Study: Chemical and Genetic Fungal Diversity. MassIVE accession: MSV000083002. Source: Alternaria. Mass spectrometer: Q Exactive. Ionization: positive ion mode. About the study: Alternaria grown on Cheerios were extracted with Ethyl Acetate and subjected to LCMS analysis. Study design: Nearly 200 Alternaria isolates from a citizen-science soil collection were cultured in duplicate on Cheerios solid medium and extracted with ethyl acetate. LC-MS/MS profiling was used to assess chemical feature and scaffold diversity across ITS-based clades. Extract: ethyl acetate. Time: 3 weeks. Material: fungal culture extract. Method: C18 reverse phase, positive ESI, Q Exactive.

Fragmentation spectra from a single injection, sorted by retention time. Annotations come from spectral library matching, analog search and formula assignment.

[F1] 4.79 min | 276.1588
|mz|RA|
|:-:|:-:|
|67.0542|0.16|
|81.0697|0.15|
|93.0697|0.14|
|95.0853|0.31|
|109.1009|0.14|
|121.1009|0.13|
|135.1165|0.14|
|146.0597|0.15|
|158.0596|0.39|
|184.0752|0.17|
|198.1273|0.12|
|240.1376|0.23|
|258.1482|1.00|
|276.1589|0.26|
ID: The ion is C16H22NO3+. Possibly formed in the source.
Annotated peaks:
67.0542 = C5H7+
81.0697 = C6H9+
93.0697 = C7H9+
95.0853 = C7H11+
109.1009 = C8H13+
135.1165 = C10H15+
146.0597 = C9H8NO+
158.0596 = C10H8NO+
198.1273 = C14H16N+ (C2H6O3 lost)
240.1376 = C16H18NO+ (2 H2O lost)
258.1482 = C16H20NO2+ (H2O lost)
276.1589 = C16H22NO3+ precursor

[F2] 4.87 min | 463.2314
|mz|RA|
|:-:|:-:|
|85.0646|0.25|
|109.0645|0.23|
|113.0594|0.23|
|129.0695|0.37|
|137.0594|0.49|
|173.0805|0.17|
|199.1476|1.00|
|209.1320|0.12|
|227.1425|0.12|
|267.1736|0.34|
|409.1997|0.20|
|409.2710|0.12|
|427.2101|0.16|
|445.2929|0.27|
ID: The ion is C25H35O8+.
Annotated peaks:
85.0646 = C5H9O+
109.0645 = C7H9O+
113.0594 = C6H9O2+
129.0695 = C10H9+
137.0594 = C8H9O2+
173.0805 = C8H13O4+
199.1476 = C15H19+
209.1320 = C16H17+
227.1425 = C16H19O+
267.1736 = C19H23O+
409.1997 = C25H29O5+ (3 H2O lost)
427.2101 = C25H31O6+ (2 H2O lost)

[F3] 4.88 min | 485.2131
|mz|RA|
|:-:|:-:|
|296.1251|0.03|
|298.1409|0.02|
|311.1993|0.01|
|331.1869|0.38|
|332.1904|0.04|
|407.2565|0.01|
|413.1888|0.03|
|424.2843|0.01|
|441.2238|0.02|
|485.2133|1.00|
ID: The ion is C25H34NaO8+.
Annotated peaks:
331.1869 = C18H28NaO4+
441.2238 = C24H34NaO6+ (CO2 lost)
485.2133 = C25H34NaO8+ precursor

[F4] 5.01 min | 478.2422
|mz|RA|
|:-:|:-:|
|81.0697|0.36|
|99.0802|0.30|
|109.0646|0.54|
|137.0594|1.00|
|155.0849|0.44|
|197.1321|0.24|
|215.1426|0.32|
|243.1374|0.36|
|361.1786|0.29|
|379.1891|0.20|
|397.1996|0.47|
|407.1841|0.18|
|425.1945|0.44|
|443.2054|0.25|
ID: Likely formula C25H32O8 ([M+NH4]+, ion C25H36NO8+).
Annotated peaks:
81.0697 = C6H9+
99.0802 = C6H11O+
109.0646 = C7H9O+
137.0594 = C8H9O2+
155.0849 = C12H11+
197.1321 = C15H17+
215.1426 = C15H19O+
243.1374 = C16H19O2+
361.1786 = C24H25O3+
379.1891 = C24H27O4+ (CH9NO4 lost)
397.1996 = C24H29O5+ (CH7NO3 lost)
407.1841 = C25H27O5+ (H9NO3 lost)
425.1945 = C25H29O6+ (2 H2O + NH3 lost)
443.2054 = C25H31O7+ (H2O + NH3 lost)

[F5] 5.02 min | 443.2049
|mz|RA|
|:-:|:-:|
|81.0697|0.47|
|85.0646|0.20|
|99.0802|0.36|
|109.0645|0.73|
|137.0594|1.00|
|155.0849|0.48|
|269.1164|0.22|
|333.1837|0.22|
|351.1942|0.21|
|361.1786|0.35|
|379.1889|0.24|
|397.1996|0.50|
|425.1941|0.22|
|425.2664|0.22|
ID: The ion is C25H31O7+.
Annotated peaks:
81.0697 = C6H9+
85.0646 = C5H9O+
99.0802 = C6H11O+
109.0645 = C7H9O+
137.0594 = C8H9O2+
155.0849 = C12H11+
269.1164 = C17H17O3+
333.1837 = C23H25O2+
351.1942 = C23H27O3+ (C2H4O4 lost)
361.1786 = C24H25O3+ (CH6O4 lost)
379.1889 = C24H27O4+ (CH2O2 + H2O lost)
397.1996 = C24H29O5+ (CH2O2 lost)
425.1941 = C25H29O6+ (H2O lost)

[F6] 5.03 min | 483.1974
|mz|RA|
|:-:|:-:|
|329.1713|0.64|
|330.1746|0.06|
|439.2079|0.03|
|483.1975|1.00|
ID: Likely formula C25H32O8 ([M+Na]+, ion C25H32NaO8+).
Annotated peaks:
329.1713 = C18H26NaO4+
439.2079 = C24H32NaO6+ (CO2 lost)
483.1975 = C25H32NaO8+ precursor

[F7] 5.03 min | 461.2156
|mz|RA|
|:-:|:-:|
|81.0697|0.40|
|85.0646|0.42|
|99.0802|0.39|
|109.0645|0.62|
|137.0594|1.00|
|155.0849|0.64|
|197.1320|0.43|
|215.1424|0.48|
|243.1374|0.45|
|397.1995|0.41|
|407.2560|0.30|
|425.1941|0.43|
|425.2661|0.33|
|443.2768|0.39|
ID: The ion is C25H33O8+.
Annotated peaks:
81.0697 = C6H9+
85.0646 = C5H9O+
99.0802 = C6H11O+
109.0645 = C7H9O+
137.0594 = C8H9O2+
155.0849 = C12H11+
197.1320 = C15H17+
215.1424 = C15H19O+
243.1374 = C16H19O2+
397.1995 = C24H29O5+ (CH2O2 + H2O lost)
425.1941 = C25H29O6+ (2 H2O lost)

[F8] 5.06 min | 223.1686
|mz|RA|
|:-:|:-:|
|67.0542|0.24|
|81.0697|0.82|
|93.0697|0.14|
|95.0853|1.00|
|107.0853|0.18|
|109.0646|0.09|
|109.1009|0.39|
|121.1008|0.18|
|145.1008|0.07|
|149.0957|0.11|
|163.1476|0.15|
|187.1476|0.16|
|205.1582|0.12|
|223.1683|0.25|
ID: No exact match. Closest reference: FA 18:3 ([M+H]+ 279.2319), shifted by -56.0626 (-C4H8). Ion C14H23O2+, neutral C14H22O2. Likely change: C4H8 fewer (shorter chain). The link is tentative.
Annotated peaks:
67.0542 = C5H7+
81.0697 = C6H9+
93.0697 = C7H9+
95.0853 = C7H11+
107.0853 = C8H11+
109.0646 = C7H9O+
109.1009 = C8H13+
145.1008 = C11H13+ (C3H10O2 lost)
149.0957 = C10H13O+ (C4H10O lost)
163.1476 = C12H19+ (C2H4O2 lost)
187.1476 = C14H19+ (2 H2O lost)
205.1582 = C14H21O+ (H2O lost)
223.1683 = C14H23O2+ precursor

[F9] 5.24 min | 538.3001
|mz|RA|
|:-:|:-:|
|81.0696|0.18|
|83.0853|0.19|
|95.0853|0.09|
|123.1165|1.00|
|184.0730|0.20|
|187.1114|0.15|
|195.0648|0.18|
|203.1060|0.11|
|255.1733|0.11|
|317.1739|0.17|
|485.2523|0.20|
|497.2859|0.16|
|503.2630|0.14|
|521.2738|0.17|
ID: Tentative composition C28H44NO9+.
Annotated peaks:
81.0696 = C6H9+
83.0853 = C6H11+
95.0853 = C7H11+
123.1165 = C9H15+
184.0730 = C9H12O4+•
187.1114 = C13H15O+
195.0648 = C10H11O4+
203.1060 = C13H15O2+
255.1733 = C18H23O+
317.1739 = C19H25O4+
485.2523 = C28H37O7+ (2 H2O + NH3 lost)
503.2630 = C28H39O8+ (H2O + NH3 lost)
521.2738 = C28H41O9+ (NH3 lost)

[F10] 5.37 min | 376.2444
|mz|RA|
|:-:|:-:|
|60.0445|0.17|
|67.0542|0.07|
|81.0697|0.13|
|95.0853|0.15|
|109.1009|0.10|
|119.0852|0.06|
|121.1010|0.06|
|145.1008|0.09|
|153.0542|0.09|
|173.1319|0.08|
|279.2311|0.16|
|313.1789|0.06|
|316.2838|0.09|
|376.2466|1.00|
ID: The ion is C20H35NNaO4+. Another ion of the same compound would help confirm this.
Annotated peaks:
60.0445 = C2H6NO+
67.0542 = C5H7+
81.0697 = C6H9+
95.0853 = C7H11+
109.1009 = C8H13+
119.0852 = C9H11+
145.1008 = C11H13+
153.0542 = C8H9O3+
173.1319 = C13H17+
279.2311 = C18H31O2+ (C2H4NNaO2 lost)
376.2466 = C20H35NNaO4+ precursor

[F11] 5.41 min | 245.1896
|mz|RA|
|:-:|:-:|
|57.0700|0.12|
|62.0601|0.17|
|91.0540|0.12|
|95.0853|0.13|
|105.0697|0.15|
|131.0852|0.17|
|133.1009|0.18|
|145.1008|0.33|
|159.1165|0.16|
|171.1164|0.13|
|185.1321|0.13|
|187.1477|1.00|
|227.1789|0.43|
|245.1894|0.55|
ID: The ion is C17H25O+.
Annotated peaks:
57.0700 = C4H9+
91.0540 = C7H7+
95.0853 = C7H11+
105.0697 = C8H9+
131.0852 = C10H11+
145.1008 = C11H13+
159.1165 = C12H15+ (C5H10O lost)
171.1164 = C13H15+ (C4H10O lost)
185.1321 = C14H17+ (C3H8O lost)
187.1477 = C14H19+ (C3H6O lost)
227.1789 = C17H23+ (H2O lost)
245.1894 = C17H25O+ precursor

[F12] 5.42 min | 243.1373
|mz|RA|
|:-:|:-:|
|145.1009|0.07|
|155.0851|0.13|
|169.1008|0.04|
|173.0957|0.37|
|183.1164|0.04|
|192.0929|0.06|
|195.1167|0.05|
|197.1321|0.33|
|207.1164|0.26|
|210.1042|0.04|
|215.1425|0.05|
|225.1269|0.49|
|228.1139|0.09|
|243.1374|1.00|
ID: The ion is C16H19O2+.
Annotated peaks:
145.1009 = C11H13+ (C5H6O2 lost)
155.0851 = C12H11+ (C4H8O2 lost)
169.1008 = C13H13+ (C3H6O2 lost)
173.0957 = C12H13O+ (C4H6O lost)
183.1164 = C14H15+ (C2H4O2 lost)
192.0929 = C15H12+•
195.1167 = C15H15+ (CH4O2 lost)
197.1321 = C15H17+ (CH2O2 lost)
207.1164 = C16H15+ (2 H2O lost)
215.1425 = C15H19O+ (CO lost)
225.1269 = C16H17O+ (H2O lost)
228.1139 = C15H16O2+•
243.1374 = C16H19O2+ precursor

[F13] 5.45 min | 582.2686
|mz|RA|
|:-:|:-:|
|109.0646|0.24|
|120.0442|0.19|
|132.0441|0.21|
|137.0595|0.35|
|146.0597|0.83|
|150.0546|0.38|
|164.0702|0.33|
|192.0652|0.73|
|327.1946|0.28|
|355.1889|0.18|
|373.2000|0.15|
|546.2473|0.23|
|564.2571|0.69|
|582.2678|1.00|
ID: Tentative composition C32H40NO9+.
Annotated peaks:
109.0646 = C7H9O+
120.0442 = C7H6NO+
132.0441 = C8H6NO+
137.0595 = C8H9O2+
146.0597 = C9H8NO+
150.0546 = C8H8NO2+
164.0702 = C9H10NO2+
192.0652 = C10H10NO3+
327.1946 = C21H27O3+
355.1889 = C22H27O4+
373.2000 = C22H29O5+
546.2473 = C32H36NO7+ (2 H2O lost)
564.2571 = C32H38NO8+ (H2O lost)
582.2678 = C32H40NO9+ precursor

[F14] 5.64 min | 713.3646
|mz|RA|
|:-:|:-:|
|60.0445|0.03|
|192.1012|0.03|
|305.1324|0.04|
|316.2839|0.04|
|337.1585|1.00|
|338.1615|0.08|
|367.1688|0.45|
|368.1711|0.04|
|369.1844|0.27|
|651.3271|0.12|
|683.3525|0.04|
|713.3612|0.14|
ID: Unassigned.

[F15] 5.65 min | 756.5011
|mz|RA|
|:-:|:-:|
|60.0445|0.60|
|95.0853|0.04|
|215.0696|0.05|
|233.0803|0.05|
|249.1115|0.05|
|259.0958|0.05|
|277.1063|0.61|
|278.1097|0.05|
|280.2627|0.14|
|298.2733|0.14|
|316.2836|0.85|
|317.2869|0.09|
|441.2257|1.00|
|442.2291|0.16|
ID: Unknown.

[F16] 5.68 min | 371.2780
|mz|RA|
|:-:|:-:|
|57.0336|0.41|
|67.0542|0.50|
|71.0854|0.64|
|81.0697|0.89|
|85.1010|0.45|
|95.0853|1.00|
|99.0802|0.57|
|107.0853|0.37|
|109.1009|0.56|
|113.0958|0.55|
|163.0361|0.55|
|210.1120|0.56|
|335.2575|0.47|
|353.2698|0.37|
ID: Likely formula C21H38O5 ([M+H]+, ion C21H39O5+).
Annotated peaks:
57.0336 = C3H5O+
67.0542 = C5H7+
71.0854 = C5H11+
81.0697 = C6H9+
85.1010 = C6H13+
95.0853 = C7H11+
99.0802 = C6H11O+
107.0853 = C8H11+
109.1009 = C8H13+
113.0958 = C7H13O+
335.2575 = C21H35O3+ (2 H2O lost)

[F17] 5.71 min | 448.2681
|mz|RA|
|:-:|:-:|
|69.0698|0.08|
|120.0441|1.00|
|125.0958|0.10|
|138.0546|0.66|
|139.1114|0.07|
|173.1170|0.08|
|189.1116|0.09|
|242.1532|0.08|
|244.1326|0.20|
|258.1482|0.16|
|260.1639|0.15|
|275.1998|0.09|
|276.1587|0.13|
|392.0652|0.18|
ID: The ion is C25H38NO6+.
Annotated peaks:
69.0698 = C5H9+
120.0441 = C7H6NO+
125.0958 = C8H13O+
138.0546 = C7H8NO2+
139.1114 = C9H15O+
173.1170 = C9H17O3+
189.1116 = C9H17O4+
242.1532 = C16H20NO+
244.1326 = C15H18NO2+
258.1482 = C16H20NO2+
260.1639 = C16H22NO2+
275.1998 = C18H27O2+
276.1587 = C16H22NO3+

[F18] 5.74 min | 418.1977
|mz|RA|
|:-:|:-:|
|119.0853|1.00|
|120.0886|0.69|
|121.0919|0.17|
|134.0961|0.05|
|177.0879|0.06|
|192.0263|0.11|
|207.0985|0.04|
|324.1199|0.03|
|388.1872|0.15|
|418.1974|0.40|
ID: The ion is C24H29NNaO4+. Another ion of the same compound would help confirm this.
Annotated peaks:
119.0853 = C9H11+
134.0961 = C9H12N+
177.0879 = C9H14NaO2+
192.0263 = C7H7NNaO4+
207.0985 = C10H16NaO3+
388.1872 = C23H27NNaO3+ (CH2O lost)
418.1974 = C24H29NNaO4+ precursor

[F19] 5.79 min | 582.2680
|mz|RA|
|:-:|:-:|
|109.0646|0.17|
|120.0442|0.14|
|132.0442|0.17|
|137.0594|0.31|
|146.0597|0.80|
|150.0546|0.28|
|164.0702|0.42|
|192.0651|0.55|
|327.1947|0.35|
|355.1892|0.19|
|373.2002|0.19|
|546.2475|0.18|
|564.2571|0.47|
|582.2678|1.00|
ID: Tentative composition C32H40NO9+.
Annotated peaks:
109.0646 = C7H9O+
120.0442 = C7H6NO+
132.0442 = C8H6NO+
137.0594 = C8H9O2+
146.0597 = C9H8NO+
150.0546 = C8H8NO2+
164.0702 = C9H10NO2+
192.0651 = C10H10NO3+
327.1947 = C21H27O3+
355.1892 = C22H27O4+
373.2002 = C22H29O5+
546.2475 = C32H36NO7+ (2 H2O lost)
564.2571 = C32H38NO8+ (H2O lost)
582.2678 = C32H40NO9+ precursor

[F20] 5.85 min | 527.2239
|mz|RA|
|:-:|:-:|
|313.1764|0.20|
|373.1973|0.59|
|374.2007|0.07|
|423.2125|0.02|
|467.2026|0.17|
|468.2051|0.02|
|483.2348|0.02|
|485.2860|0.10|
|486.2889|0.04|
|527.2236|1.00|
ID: The ion is C27H36NaO9+.
Annotated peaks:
313.1764 = C18H26NaO3+
373.1973 = C20H30NaO5+
467.2026 = C25H32NaO7+ (C2H4O2 lost)
483.2348 = C26H36NaO7+ (CO2 lost)
527.2236 = C27H36NaO9+ precursor

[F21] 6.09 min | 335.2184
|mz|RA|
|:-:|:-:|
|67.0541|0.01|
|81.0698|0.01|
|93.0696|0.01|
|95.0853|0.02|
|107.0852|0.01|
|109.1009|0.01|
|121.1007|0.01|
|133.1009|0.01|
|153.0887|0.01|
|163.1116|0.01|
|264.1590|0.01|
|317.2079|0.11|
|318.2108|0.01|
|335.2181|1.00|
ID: Likely formula C18H32O4 ([M+Na]+, ion C18H32NaO4+).
Annotated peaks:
67.0541 = C5H7+
81.0698 = C6H9+
93.0696 = C7H9+
95.0853 = C7H11+
107.0852 = C8H11+
109.1009 = C8H13+
153.0887 = C7H14NaO2+
163.1116 = C11H15O+
317.2079 = C18H30NaO3+ (H2O lost)
335.2181 = C18H32NaO4+ precursor

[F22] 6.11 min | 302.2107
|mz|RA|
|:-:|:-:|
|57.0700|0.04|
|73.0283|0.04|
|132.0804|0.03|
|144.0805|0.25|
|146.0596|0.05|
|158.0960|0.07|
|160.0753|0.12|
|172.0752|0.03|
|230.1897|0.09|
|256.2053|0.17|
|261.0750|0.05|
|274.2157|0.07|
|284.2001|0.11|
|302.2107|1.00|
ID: The ion is C19H28NO2+.
Annotated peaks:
57.0700 = C4H9+
73.0283 = C3H5O2+
132.0804 = C9H10N+
144.0805 = C10H10N+
146.0596 = C9H8NO+
158.0960 = C11H12N+
160.0753 = C10H10NO+
172.0752 = C11H10NO+
230.1897 = C16H24N+ (C3H4O2 lost)
256.2053 = C18H26N+ (CH2O2 lost)
274.2157 = C18H28NO+ (CO lost)
284.2001 = C19H26NO+ (H2O lost)
302.2107 = C19H28NO2+ precursor

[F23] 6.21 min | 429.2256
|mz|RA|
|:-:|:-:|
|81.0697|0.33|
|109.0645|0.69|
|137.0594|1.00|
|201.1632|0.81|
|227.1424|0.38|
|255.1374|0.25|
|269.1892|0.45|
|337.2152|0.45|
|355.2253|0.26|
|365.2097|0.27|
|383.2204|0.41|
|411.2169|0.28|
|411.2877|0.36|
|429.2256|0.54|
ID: The ion is C25H33O6+.
Annotated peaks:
81.0697 = C6H9+
109.0645 = C7H9O+
137.0594 = C8H9O2+
201.1632 = C15H21+
227.1424 = C16H19O+
255.1374 = C17H19O2+
269.1892 = C19H25O+
337.2152 = C23H29O2+ (C2H4O4 lost)
355.2253 = C23H31O3+ (C2H2O3 lost)
365.2097 = C24H29O3+ (CH2O2 + H2O lost)
383.2204 = C24H31O4+ (CH2O2 lost)
411.2169 = C25H31O5+ (H2O lost)
429.2256 = C25H33O6+ precursor

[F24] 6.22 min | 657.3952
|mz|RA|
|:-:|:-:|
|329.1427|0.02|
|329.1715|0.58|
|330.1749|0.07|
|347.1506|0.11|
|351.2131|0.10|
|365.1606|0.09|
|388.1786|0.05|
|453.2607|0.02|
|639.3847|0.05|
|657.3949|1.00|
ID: Likely formula C36H58O9 ([M+Na]+, ion C36H58NaO9+).
Annotated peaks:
329.1715 = C18H26NaO4+
351.2131 = C18H32NaO5+
639.3847 = C36H56NaO8+ (H2O lost)
657.3949 = C36H58NaO9+ precursor

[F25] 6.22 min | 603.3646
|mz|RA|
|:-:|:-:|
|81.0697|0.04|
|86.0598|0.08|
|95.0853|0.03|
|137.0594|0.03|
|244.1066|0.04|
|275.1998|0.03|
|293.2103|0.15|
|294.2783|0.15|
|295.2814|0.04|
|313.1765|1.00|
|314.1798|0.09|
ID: The ion is C36H52NaO6+.
Annotated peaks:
293.2103 = C18H29O3+
313.1765 = C18H26NaO3+

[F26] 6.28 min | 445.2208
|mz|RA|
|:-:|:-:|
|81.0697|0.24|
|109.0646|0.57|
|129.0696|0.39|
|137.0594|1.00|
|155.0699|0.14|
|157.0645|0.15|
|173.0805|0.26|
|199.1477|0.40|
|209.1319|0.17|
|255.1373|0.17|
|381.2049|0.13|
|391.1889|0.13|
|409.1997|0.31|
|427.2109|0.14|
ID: The ion is C25H33O7+.
Annotated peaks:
81.0697 = C6H9+
109.0646 = C7H9O+
129.0696 = C10H9+
137.0594 = C8H9O2+
155.0699 = C8H11O3+
157.0645 = C11H9O+
173.0805 = C8H13O4+
199.1477 = C15H19+
209.1319 = C16H17+
255.1373 = C17H19O2+
381.2049 = C24H29O4+ (CH2O2 + H2O lost)
391.1889 = C25H27O4+ (3 H2O lost)
409.1997 = C25H29O5+ (2 H2O lost)
427.2109 = C25H31O6+ (H2O lost)

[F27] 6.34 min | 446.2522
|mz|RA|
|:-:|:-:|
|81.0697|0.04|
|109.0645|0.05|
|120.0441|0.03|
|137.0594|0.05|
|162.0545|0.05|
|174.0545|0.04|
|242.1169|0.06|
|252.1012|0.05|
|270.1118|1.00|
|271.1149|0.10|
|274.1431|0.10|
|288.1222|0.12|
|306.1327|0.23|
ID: The ion is C25H36NO6+.
Annotated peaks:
81.0697 = C6H9+
109.0645 = C7H9O+
137.0594 = C8H9O2+
162.0545 = C9H8NO2+
242.1169 = C15H16NO2+
270.1118 = C16H16NO3+
274.1431 = C16H20NO3+
288.1222 = C16H18NO4+
306.1327 = C16H20NO5+

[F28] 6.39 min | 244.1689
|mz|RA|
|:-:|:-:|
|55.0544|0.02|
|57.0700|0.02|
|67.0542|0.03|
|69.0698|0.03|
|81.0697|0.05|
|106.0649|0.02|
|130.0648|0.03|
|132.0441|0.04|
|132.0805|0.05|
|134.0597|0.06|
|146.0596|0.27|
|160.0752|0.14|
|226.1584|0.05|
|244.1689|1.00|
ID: The ion is C16H22NO+.
Annotated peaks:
55.0544 = C4H7+
57.0700 = C4H9+
67.0542 = C5H7+
69.0698 = C5H9+
81.0697 = C6H9+
106.0649 = C7H8N+
130.0648 = C9H8N+
132.0441 = C8H6NO+
132.0805 = C9H10N+
134.0597 = C8H8NO+
146.0596 = C9H8NO+ (C7H14 lost)
160.0752 = C10H10NO+ (C6H12 lost)
226.1584 = C16H20N+ (H2O lost)
244.1689 = C16H22NO+ precursor

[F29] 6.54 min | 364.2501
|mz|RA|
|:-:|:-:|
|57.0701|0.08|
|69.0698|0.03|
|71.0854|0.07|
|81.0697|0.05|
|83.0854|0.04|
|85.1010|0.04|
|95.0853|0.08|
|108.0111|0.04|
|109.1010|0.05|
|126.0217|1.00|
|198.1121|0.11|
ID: [M+H]+ of C18H37NO4S. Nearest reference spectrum Tau-C16:0, CCCCCCCCCCCCCCCC(=O)NCCS(=O)(=O)O; the fit is partial, so an isomer is as likely. Chain, branch and double-bond positions are not determined. Belongs to Fatty Acyls.
Annotated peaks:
57.0701 = C4H9+
69.0698 = C5H9+
71.0854 = C5H11+
81.0697 = C6H9+
83.0854 = C6H11+
85.1010 = C6H13+
95.0853 = C7H11+
108.0111 = C2H6NO2S+
109.1010 = C8H13+
126.0217 = C2H8NO3S+

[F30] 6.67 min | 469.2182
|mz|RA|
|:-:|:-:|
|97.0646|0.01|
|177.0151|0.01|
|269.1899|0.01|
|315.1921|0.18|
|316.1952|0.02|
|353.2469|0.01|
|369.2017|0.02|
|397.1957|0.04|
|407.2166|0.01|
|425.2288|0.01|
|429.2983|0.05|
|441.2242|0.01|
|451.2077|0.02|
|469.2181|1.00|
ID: Likely formula C25H34O7 ([M+Na]+, ion C25H34NaO7+).
Annotated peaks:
97.0646 = C6H9O+
177.0151 = C7H6NaO4+
315.1921 = C18H28NaO3+
369.2017 = C21H30NaO4+
425.2288 = C24H34NaO5+ (CO2 lost)
451.2077 = C25H32NaO6+ (H2O lost)
469.2181 = C25H34NaO7+ precursor
